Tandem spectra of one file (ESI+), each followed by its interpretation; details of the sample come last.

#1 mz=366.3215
85.102;188 [C6H13+] / 89.060;999 / 90.064;45 / 107.071;88 [C4H11O3+] / 133.086;457 / 134.090;41 /
151.098;78 [C6H15O4+] / 177.112;97 / 195.123;433 [C8H19O5+] / 196.126;46 / 243.232;32 / 349.294;340 [C19H41O5+] /
350.297;89
-> C19H44NO5+; most likely C19H40O5 as [M+NH4]+. No structure assigned. Likely class: Organooxygen compounds. Elutes at 6.5 min.
Chance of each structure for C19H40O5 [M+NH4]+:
2-[2-[2-(2-undecoxyethoxy)ethoxy]ethoxy]ethanol, CCCCCCCCCCCOCCOCCOCCOCCO 0.49
not listed 0.51

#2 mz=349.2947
85.102;168 [C6H13+] / 89.060;999 / 90.065;42 / 90.978;31 / 107.071;79 [C4H11O3+] / 133.086;374 /
134.091;31 / 151.096;80 [C6H15O4+] / 177.112;62 / 195.123;226 [C8H19O5+] / 327.191;39 / 349.298;52 [C19H41O5+ precursor]
-> C19H41O5+; most likely C19H40O5 as [M+H]+. No structure assigned. Likely class: Organooxygen compounds. Elutes at 6.5 min.
Chance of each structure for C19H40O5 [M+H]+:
2-[2-[2-(2-undecoxyethoxy)ethoxy]ethoxy]ethanol, CCCCCCCCCCCOCCOCCOCCOCCO 0.43
2-[2-[2-[2-(3-methyldecoxy)ethoxy]ethoxy]ethoxy]ethanol, CCCCCCCC(C)CCOCCOCCOCCOCCO 0.06
2-[2-[2-[2-(2-methyldecoxy)ethoxy]ethoxy]ethoxy]ethanol, CCCCCCCCC(C)COCCOCCOCCOCCO 0.05
2-[2-[2-[2-(9-methyldecoxy)ethoxy]ethoxy]ethoxy]ethanol, CC(C)CCCCCCCCOCCOCCOCCOCCO 0.04
2-[2-[2-[2-(4-methyldecoxy)ethoxy]ethoxy]ethoxy]ethanol, CCCCCCC(C)CCCOCCOCCOCCOCCO 0.03
not listed 0.39

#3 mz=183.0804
95.050;53 [C6H7O+] / 105.034;999 [C7H5O+ benzoyl] / 106.037;102 / 113.964;89 / 131.974;63 / 183.080;209 [C13H11O+ precursor]
-> Best structure, with high confidence: Benzophenone, O=C(c1ccccc1)c1ccccc1 (C13H10O, [M+H]+). Likely class: Benzene and substituted derivatives. Elutes at 6.6 min.
Chance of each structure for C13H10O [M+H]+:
Benzophenone, O=C(c1ccccc1)c1ccccc1 0.94
not listed 0.06

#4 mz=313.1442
91.055;999 [C7H7+] / 92.059;81 / 103.076;48 [C5H11O2+] / 139.088;39 / 149.023;476 [C8H5O3+] / 150.029;44 /
268.299;93
-> Benzyl butyl phthalate, CCCCOC(=O)c1ccccc1C(=O)OCc1ccccc1 or a close isomer (C19H20O4, [M+H]+). Likely class: Benzene and substituted derivatives. Elutes at 6.6 min.
Chance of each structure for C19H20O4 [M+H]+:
Benzyl butyl phthalate, CCCCOC(=O)c1ccccc1C(=O)OCc1ccccc1 0.95
not listed 0.05

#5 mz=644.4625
85.102;496 [C6H13+] / 89.060;999 [C4H9O2+] / 89.941;50 / 117.092;68 [C6H13O2+] / 133.088;477 [C6H13O3+] / 177.114;159 [C8H17O4+] /
189.053;64 / 205.110;300 [C9H17O5+] / 229.218;69 [C14H29O2+] / 273.246;104 / 313.950;49 / 343.661;50 /
447.355;53 / 644.455;341 [C31H66NO12+ precursor]
-> C31H66NO12+; most likely C31H62O12 as [M+NH4]+. No structure assigned. Likely class: Carboxylic acids and derivatives. Elutes at 6.6 min.
Chance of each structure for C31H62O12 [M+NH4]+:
CCCCCCCCCCOCCOCCOCCOCCOCCOCCOCCOCCOCCOCCC(=O)O 0.25
CCCCCCCCCCOCCOCCOCCOCCOCCOCCOCCOCCOCCOCCOC=O (in silico) 0.04
not listed 0.71

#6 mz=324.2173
81.071;32 / 83.087;32 / 89.061;43 / 97.102;33 / 149.023;999 [C8H5O3+] / 150.028;98 /
155.072;40 / 173.082;38 / 205.089;82 / 214.256;115 / 217.111;91 / 218.113;40 /
275.157;76
-> C18H30NO4+; most likely C18H26O4 as [M+NH4]+. No structure assigned. Likely class: Benzene and substituted derivatives. Elutes at 6.6 min.

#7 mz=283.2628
81.070;822 [C6H9+] / 83.086;999 [C6H11+] / 85.102;557 [C6H13+] / 93.070;437 [C7H9+] / 95.086;905 [C7H11+] / 97.065;457 [C6H9O+] /
97.102;954 [C7H13+] / 107.086;507 [C8H11+] / 109.101;549 [C8H13+] / 111.081;369 [C7H11O+] / 121.101;719 [C9H13+] / 125.096;377 [C8H13O+] /
135.117;831 [C10H15+] / 139.112;410 [C9H15O+] / 149.132;629 [C11H17+] / 163.148;453 / 247.242;668 [C18H31+] / 265.252;430 [C18H33O+]
-> Composition C18H35O2+; not identified further. Elutes at 6.9 min.

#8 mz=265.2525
81.070;495 [C6H9+] / 83.086;478 [C6H11+] / 93.070;173 [C7H9+] / 95.086;575 [C7H11+] / 97.102;399 [C7H13+] / 107.087;194 [C8H11+] /
109.101;422 [C8H13+] / 111.118;179 [C8H15+] / 121.101;351 [C9H13+] / 123.117;221 [C9H15+] / 135.117;362 [C10H15+] / 149.133;275 [C11H17+] /
151.150;83 [C11H19+] / 163.150;135 [C12H19+] / 177.166;106 [C13H21+] / 247.242;602 [C18H31+] / 248.249;101 / 265.252;999 [C18H33O+ precursor]
-> Composition C18H33O+; not identified further. Likely class: Fatty Acyls. Elutes at 6.9 min.

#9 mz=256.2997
81.070;6 / 95.086;8 / 109.101;7 / 140.068;9 / 144.175;137 [C9H22N+] / 145.178;13 /
186.222;7 [C12H28N+] / 256.299;999 [C17H38N+ precursor]
-> Composition C17H38N+; not identified further. Likely class: Organonitrogen compounds. Elutes at 6.9 min.

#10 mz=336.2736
85.102;423 [C6H13+] / 89.060;961 / 90.064;40 / 99.118;37 / 107.072;85 [C4H11O3+] / 133.086;338 /
151.096;999 [C6H15O4+] / 152.101;33 / 161.082;68 [C7H13O4+] / 179.092;202 [C7H15O5+] / 291.253;308 [C16H35O4+] / 292.260;36 /
313.210;34 / 319.254;39
-> C17H38NO5+; most likely C17H34O5 as [M+NH4]+. No structure assigned. Likely class: Carboxylic acids and derivatives. Elutes at 7.0 min.
Chance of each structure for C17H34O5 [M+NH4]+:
CCCCCCCCCCOCCOCCOCCOC=O (in silico) 0.17
not listed 0.83

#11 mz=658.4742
85.102;351 [C6H13+] / 87.045;63 [C4H7O2+] / 89.060;999 [C4H9O2+] / 97.103;57 [C7H13+] / 111.047;42 / 117.092;83 [C6H13O2+] /
117.124;39 / 131.072;43 [C6H11O3+] / 133.086;469 [C6H13O3+] / 155.181;43 [C11H23+] / 175.097;47 [C8H15O4+] / 177.114;199 [C8H17O4+] /
196.045;39 / 205.110;182 / 210.963;38 / 287.260;56 [C17H35O3+] / 311.234;43 / 317.994;44
-> C32H68NO12+; most likely C32H64O12 as [M+NH4]+. No structure assigned. Likely class: Carboxylic acids and derivatives. Elutes at 7.0 min.
Chance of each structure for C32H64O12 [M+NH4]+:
CCCCCCCCCCCC(=O)OCCOCCOCCOCCOCCOCCOCCOCCOCCOCCO 0.06
CCCCCCCCCCOCCOCCOCCOCCOCCOCCOCCOCCOCCOCCOC(C)=O 0.05
CCCCCCCCCCCCOCCOCCOCCOCCOCCOCCOCCOCCOCCOCC(=O)O 0.04
CCCCCCCCCCCOCCOCCOCCOCCOCCOCCOCCOCCOCCOCCC(=O)O (in silico) 0.03
not listed 0.82

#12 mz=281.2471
79.055;181 [C6H7+] / 81.070;999 [C6H9+] / 83.086;703 [C6H11+] / 85.102;179 [C6H13+] / 93.070;224 [C7H9+] / 95.086;959 [C7H11+] /
97.102;704 [C7H13+] / 107.086;325 [C8H11+] / 109.101;593 [C8H13+] / 111.117;249 [C8H15+] / 121.101;314 [C9H13+] / 123.117;372 [C9H15+] /
133.101;207 [C10H13+] / 135.117;242 [C10H15+] / 141.127;340 [C9H17O+] / 149.132;182 [C11H17+] / 163.148;176 [C12H19+] / 219.076;200
-> Composition C18H33O2+; not identified further. Elutes at 7.1 min.

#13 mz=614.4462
83.087;30 / 85.102;295 [C6H13+] / 87.045;56 [C4H7O2+] / 89.060;999 [C4H9O2+] / 90.064;35 / 107.071;32 /
117.056;31 / 117.092;53 [C6H13O2+] / 133.086;500 [C6H13O3+] / 177.114;237 [C8H17O4+] / 205.110;122 / 221.142;36 /
243.234;40 [C15H31O2+] / 287.259;51 [C17H35O3+] / 291.270;31 / 415.260;31 / 614.446;193 [C30H64NO11+ precursor]
-> C30H64NO11+; most likely C30H60O11 as [M+NH4]+. No structure assigned. Likely class: Carboxylic acids and derivatives. Elutes at 7.1 min.
Chance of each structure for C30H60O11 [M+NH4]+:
CCCCCCCCCCCOCCOCCOCCOCCOCCOCCOCCOCCOCCC(=O)O (in silico) 0.11
CCCCCCCCCCCC(=O)OCCOCCOCCOCCOCCOCCOCCOCCOCCO 0.06
CCCCCCCCCCCOCCOCCOCCOCCOCCOCCOCCOCCOCC(=O)OC (in silico) 0.06
not listed 0.77

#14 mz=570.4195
85.103;266 [C6H13+] / 87.045;73 [C4H7O2+] / 89.060;999 [C4H9O2+] / 90.064;32 / 97.102;30 / 117.092;87 [C6H13O2+] /
133.086;553 [C6H13O3+] / 177.112;197 [C8H17O4+] / 199.207;30 / 205.110;116 / 243.235;68 [C15H31O2+] / 371.234;94 /
447.357;45 / 525.411;85 / 570.417;153 [C28H60NO10+ precursor]
-> C28H60NO10+; most likely C28H56O10 as [M+NH4]+. No structure assigned. Likely class: Carboxylic acids and derivatives. Elutes at 7.1 min.

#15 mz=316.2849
81.070;446 [C6H9+] / 83.086;418 [C6H11+] / 95.086;531 [C7H11+] / 97.102;310 [C7H13+] / 109.102;309 [C8H13+] / 111.118;232 [C8H15+] /
118.087;999 / 123.118;196 [C9H15+] / 137.134;221 [C10H17+] / 141.129;201 [C9H17O+] / 155.143;282 [C10H19O+] / 200.241;153 /
245.227;345 [C18H29+] / 253.256;165 [C17H33O+] / 263.237;352 [C18H31O+] / 281.253;204 / 299.257;957 [C18H35O3+] / 300.267;188
-> Composition C18H38NO3+; not identified further. Elutes at 7.1 min.

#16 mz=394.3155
85.102;223 [C6H13+] / 89.060;999 [C4H9O2+] / 90.064;41 / 97.103;35 / 107.072;70 [C4H11O3+] / 133.086;467 [C6H13O3+] /
134.091;43 / 149.023;48 / 150.029;34 / 151.098;67 [C6H15O4+] / 177.114;109 [C8H17O4+] / 195.123;593 [C8H19O5+] /
196.126;69 / 223.120;36 / 243.232;48 [C15H31O2+] / 349.295;408 [C19H41O5+] / 350.298;121
-> C20H44NO6+; most likely C20H40O6 as [M+NH4]+. No structure assigned. Likely class: Carboxylic acids and derivatives. Elutes at 7.3 min.
Chance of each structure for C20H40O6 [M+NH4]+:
CCCCCCCCCCCOCCOCCOCCOCCOC=O (in silico) 0.11
CCCCCCCCC=COCCOCCOCCOCCOCCO (in silico) 0.03
not listed 0.86

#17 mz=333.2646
81.071;72 [C6H9+] / 85.103;391 [C6H13+] / 89.061;999 / 90.065;43 / 90.978;45 / 95.087;90 [C7H11+] /
97.103;73 [C7H13+] / 101.897;53 / 107.071;71 [C4H11O3+] / 133.088;284 / 149.024;55 / 151.096;643 [C6H15O4+] /
157.100;46 / 160.036;46 / 161.081;47 [C7H13O4+] / 188.788;52
-> C18H37O5+; most likely C18H36O5 as [M+H]+. No structure assigned. Elutes at 7.4 min.

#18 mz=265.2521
79.056;117 [C6H7+] / 81.071;500 [C6H9+] / 83.086;493 [C6H11+] / 93.071;144 [C7H9+] / 95.086;739 [C7H11+] / 97.102;492 [C7H13+] /
107.086;183 [C8H11+] / 109.102;420 [C8H13+] / 111.118;233 [C8H15+] / 121.101;382 [C9H13+] / 123.118;156 [C9H15+] / 135.117;335 [C10H15+] /
149.134;217 [C11H17+] / 163.150;130 [C12H19+] / 220.910;139 / 247.242;448 [C18H31+] / 248.245;139 / 265.252;999 [C18H33O+ precursor]
-> Composition C18H33O+; not identified further. Likely class: Fatty Acyls. Elutes at 7.6 min.

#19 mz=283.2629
81.070;890 [C6H9+] / 83.086;975 [C6H11+] / 85.102;607 [C6H13+] / 93.070;432 [C7H9+] / 95.086;999 [C7H11+] / 97.065;366 [C6H9O+] /
97.102;951 [C7H13+] / 107.086;514 [C8H11+] / 109.101;566 [C8H13+] / 111.117;359 [C8H15+] / 121.101;753 [C9H13+] / 135.117;804 [C10H15+] /
139.112;401 [C9H15O+] / 149.132;694 [C11H17+] / 163.148;453 / 186.222;534 / 247.242;788 [C18H31+] / 265.253;385 [C18H33O+]
-> Composition C18H35O2+; not identified further. Elutes at 7.6 min.

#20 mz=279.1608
81.070;66 [C6H9+] / 83.086;47 [C6H11+] / 89.061;32 / 95.086;75 [C7H11+] / 97.102;43 [C7H13+] / 107.071;52 [C4H11O3+] /
109.102;60 [C8H13+] / 149.023;999 [C8H5O3+] / 150.027;114 / 193.100;38 / 219.080;153 / 237.087;52 /
239.092;34
-> C16H23O4+; most likely C16H22O4 as [M+H]+. No structure assigned. Elutes at 7.7 min.
Chance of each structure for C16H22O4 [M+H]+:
Dibutyl phthalate, CCCCOC(=O)c1ccccc1C(=O)OCCCC 0.07
Octyl hydrogen phthalate, CCCCCCCCOC(=O)c1ccccc1C(=O)O 0.04
Diisobutyl phthalate, CC(C)COC(=O)c1ccccc1C(=O)OCC(C)C 0.03
not listed 0.86

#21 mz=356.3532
81.071;183 [C6H9+] / 83.086;396 [C6H11+] / 85.103;106 [C6H13+] / 95.086;298 [C7H11+] / 97.102;389 [C7H13+] / 100.077;130 [C5H10NO+] /
107.087;136 [C8H11+] / 109.102;208 [C8H13+] / 111.082;108 [C7H11O+] / 111.117;169 [C8H15+] / 114.093;130 [C6H12NO+] / 121.103;140 [C9H13+] /
135.117;219 [C10H15+] / 149.134;132 [C11H17+] / 303.304;290 [C22H39+] / 321.315;294 [C22H41O+] / 338.341;999 [C22H44NO+] / 339.345;310
-> C22H46NO2+; most likely C22H45NO2 as [M+H]+. No structure assigned. Elutes at 7.7 min.

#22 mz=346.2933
81.071;363 [C6H9+] / 83.087;296 [C6H11+] / 85.102;388 [C6H13+] / 95.087;429 [C7H11+] / 97.103;322 [C7H13+] / 109.103;286 [C8H13+] /
111.118;211 [C8H15+] / 121.103;212 [C9H13+] / 135.119;340 [C10H15+] / 139.113;223 [C9H15O+] / 149.135;348 / 153.129;206 [C10H17O+] /
163.150;216 [C12H19+] / 174.130;267 [C12H16N+] / 247.242;688 [C18H31+] / 265.252;999 [C18H33O+] / 266.261;238 / 283.263;449 [C18H35O2+]
-> Composition C19H40NO4+; not identified further. Likely class: Fatty Acyls. Elutes at 7.7 min.

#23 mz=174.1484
83.087;197 [C6H11+] / 87.045;37 / 101.061;31 / 111.045;41 / 114.092;197 [C6H12NO+] / 118.067;35 /
128.143;999 [C8H18N+] / 129.147;115 / 134.098;33 / 146.096;181 / 151.941;119 / 174.151;617 [C9H20NO2+ precursor]
-> C9H20NO2+; most likely C9H19NO2 as [M+H]+. No structure assigned. Likely class: Carboxylic acids and derivatives. Elutes at 8.0 min.
Chance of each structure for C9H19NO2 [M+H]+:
2-(dimethylamino)heptanoic acid, CCCCCC(C(=O)O)N(C)C 0.05
2-Aminononanoic acid, CCCCCCCC(N)C(=O)O 0.05
2-(ethylamino)heptanoic acid, CCCCCC(NCC)C(=O)O 0.03
not listed 0.87

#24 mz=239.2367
79.055;35 / 81.070;578 [C6H9+] / 82.075;38 / 83.086;321 [C6H11+] / 85.102;513 [C6H13+] / 86.106;33 /
93.071;30 / 95.086;999 [C7H11+] / 96.089;86 / 97.102;180 [C7H13+] / 109.101;398 [C8H13+] / 110.105;47 /
111.117;34 / 123.117;138 [C9H15+] / 137.133;39 / 200.240;75
-> Composition C16H31O+; not identified further. Likely class: Fatty Acyls. Elutes at 8.2 min.

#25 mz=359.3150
75.045;38 [C3H7O2+] / 81.070;382 [C6H9+] / 83.086;343 [C6H11+] / 85.102;493 [C6H13+] / 95.086;727 [C7H11+] / 97.102;387 [C7H13+] /
99.118;45 [C7H15+] / 109.101;389 [C8H13+] / 110.105;39 / 111.117;238 [C8H15+] / 117.960;49 / 123.117;267 [C9H15+] /
137.134;105 [C10H17+] / 267.268;192 [C18H35O+] / 285.284;92 / 341.267;37 / 341.305;999 [C21H41O3+] / 342.308;276
-> C21H42O4, [M+H]+: MG 18:0 or an isomer (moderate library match). Branching and the place of the chain on the backbone are not determined. Elutes at 8.4 min.

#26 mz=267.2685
81.070;635 [C6H9+] / 82.075;60 / 83.086;341 [C6H11+] / 85.066;58 [C5H9O+] / 85.102;509 [C6H13+] / 86.106;32 /
87.045;45 / 95.086;999 [C7H11+] / 96.090;72 / 97.102;390 [C7H13+] / 98.985;53 / 109.101;468 [C8H13+] /
111.117;137 [C8H15+] / 121.103;31 / 123.118;146 [C9H15+] / 137.134;53 [C10H17+] / 267.272;32 [C18H35O+ precursor]
-> Composition C18H35O+; not identified further. Likely class: Fatty Acyls. Elutes at 8.9 min.
Chance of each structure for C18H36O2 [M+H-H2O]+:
stearic acid, CCCCCCCCCCCCCCCCCC(=O)O 0.10
not listed 0.90

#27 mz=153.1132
85.077;135 [C4H9N2+] / 88.005;83 / 89.002;174 / 95.061;203 [C5H7N2+] / 97.076;109 [C5H9N2+] / 98.008;132 /
109.076;149 [C6H9N2+] / 110.072;242 [C5H8N3+] / 111.080;138 / 111.092;508 [C6H11N2+] / 112.087;916 [C5H10N3+] / 113.107;154 [C6H13N2+] /
113.964;104 / 114.103;225 [C5H12N3+] / 126.103;83 [C6H12N3+] / 131.974;79 / 136.087;241 [C7H10N3+] / 153.113;999 [C7H13N4+ precursor]
-> Composition C7H13N4+; not identified further. Elutes at 9.0 min.

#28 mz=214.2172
85.103;34 [C6H13+] / 99.081;197 [C6H11O+] / 116.144;202 [C7H18N+] / 128.144;91 [C8H18N+] / 130.123;139 [C7H16NO+] / 132.056;56 /
134.073;52 / 147.068;45 / 151.942;20 / 157.027;28 / 173.082;119 / 174.079;52 /
174.092;38 / 175.098;74 / 188.096;38 / 189.114;58 / 198.224;30 / 214.217;999 [C13H28NO+ precursor]
-> C13H28NO+; most likely C13H27NO as [M+H]+. No structure assigned. Elutes at 9.0 min.

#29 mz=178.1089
91.056;105 / 95.061;338 [C5H7N2+] / 96.056;98 [C4H6N3+] / 97.076;160 [C5H9N2+] / 109.076;144 [C6H9N2+] / 110.072;267 [C5H8N3+] /
111.092;129 [C6H11N2+] / 112.087;122 [C5H10N3+] / 119.049;369 / 120.056;98 [C6H6N3+] / 122.072;85 [C6H8N3+] / 136.087;448 [C7H10N3+] /
137.082;999 [C6H9N4+] / 138.102;232 [C7H12N3+] / 139.099;98 [C6H11N4+] / 161.082;105 [C8H9N4+] / 162.105;111 / 178.110;366 [C8H12N5+ precursor]
-> Composition C8H12N5+; not identified further. Elutes at 9.2 min.

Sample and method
Species: Homo sapiens
Acquired on: Q Exactive
Preparation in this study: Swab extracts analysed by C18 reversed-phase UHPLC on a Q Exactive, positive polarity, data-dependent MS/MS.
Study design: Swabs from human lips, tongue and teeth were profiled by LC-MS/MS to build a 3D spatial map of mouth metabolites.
Material: mouth swab
Method: C18 RP-UHPLC, Q Exactive, positive mode
Project: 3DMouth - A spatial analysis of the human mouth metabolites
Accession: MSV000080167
